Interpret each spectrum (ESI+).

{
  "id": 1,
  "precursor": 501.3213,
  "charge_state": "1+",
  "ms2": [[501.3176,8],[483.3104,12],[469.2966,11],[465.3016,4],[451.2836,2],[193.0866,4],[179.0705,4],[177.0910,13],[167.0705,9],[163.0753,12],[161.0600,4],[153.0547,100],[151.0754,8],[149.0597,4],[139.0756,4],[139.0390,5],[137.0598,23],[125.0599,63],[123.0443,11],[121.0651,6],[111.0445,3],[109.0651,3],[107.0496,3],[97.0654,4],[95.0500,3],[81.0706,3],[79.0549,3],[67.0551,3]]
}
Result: The ion is C30H45O6+. (p = 1.00). Energy setting: 27.5.
Assigned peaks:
501.3176 = C30H45O6+ (precursor)
483.3104 = C30H43O5+
469.2966 = C29H41O5+
179.0705 = C10H11O3+
177.0910 = C11H13O2+
167.0705 = C9H11O3+
163.0753 = C10H11O2+
153.0547 = C8H9O3+
151.0754 = C9H11O2+
139.0390 = C7H7O3+
137.0598 = C8H9O2+
125.0599 = C7H9O2+
123.0443 = C7H7O2+
121.0651 = C8H9O+
97.0654 = C6H9O+

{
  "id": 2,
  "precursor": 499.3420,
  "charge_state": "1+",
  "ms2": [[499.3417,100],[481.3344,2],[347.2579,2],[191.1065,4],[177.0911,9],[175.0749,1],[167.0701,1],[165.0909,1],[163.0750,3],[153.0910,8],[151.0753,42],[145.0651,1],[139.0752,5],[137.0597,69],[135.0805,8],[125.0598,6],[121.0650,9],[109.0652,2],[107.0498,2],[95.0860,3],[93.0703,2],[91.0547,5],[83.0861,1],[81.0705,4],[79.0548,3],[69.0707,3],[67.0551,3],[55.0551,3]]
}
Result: The ion is C31H47O5+. (p = 1.00). Energy setting: 27.5.
Assigned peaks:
499.3417 = C31H47O5+ (precursor)
191.1065 = C12H15O2+
177.0911 = C11H13O2+
153.0910 = C9H13O2+
151.0753 = C9H11O2+
139.0752 = C8H11O2+
137.0597 = C8H9O2+
135.0805 = C9H11O+
125.0598 = C7H9O2+
121.0650 = C8H9O+
95.0860 = C7H11+
91.0547 = C7H7+
81.0705 = C6H9+
69.0707 = C5H9+
67.0551 = C5H7+

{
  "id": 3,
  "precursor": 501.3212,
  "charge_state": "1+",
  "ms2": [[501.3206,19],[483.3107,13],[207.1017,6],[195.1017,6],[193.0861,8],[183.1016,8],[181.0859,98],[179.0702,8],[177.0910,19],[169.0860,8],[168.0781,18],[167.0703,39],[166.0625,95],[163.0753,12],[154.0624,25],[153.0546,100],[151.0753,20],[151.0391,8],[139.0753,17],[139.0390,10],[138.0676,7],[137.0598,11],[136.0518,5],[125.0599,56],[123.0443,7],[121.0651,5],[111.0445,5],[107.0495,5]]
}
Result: The ion is C30H45O6+. (p = 1.00). Energy setting: 27.5.
Assigned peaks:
501.3206 = C30H45O6+ (precursor)
483.3107 = C30H43O5+
207.1017 = C12H15O3+
195.1017 = C11H15O3+
193.0861 = C11H13O3+
183.1016 = C10H15O3+
181.0859 = C10H13O3+
179.0702 = C10H11O3+
177.0910 = C11H13O2+
169.0860 = C9H13O3+
168.0781 = C9H12O3+•
167.0703 = C9H11O3+
166.0625 = C9H10O3+•
163.0753 = C10H11O2+
154.0624 = C8H10O3+•
153.0546 = C8H9O3+
151.0753 = C9H11O2+
151.0391 = C8H7O3+
139.0753 = C8H11O2+
139.0390 = C7H7O3+
137.0598 = C8H9O2+
125.0599 = C7H9O2+
123.0443 = C7H7O2+
121.0651 = C8H9O+
111.0445 = C6H7O2+
107.0495 = C7H7O+

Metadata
Study organism: Ardisia japonica
Instrument: Q Exactive
Dataset: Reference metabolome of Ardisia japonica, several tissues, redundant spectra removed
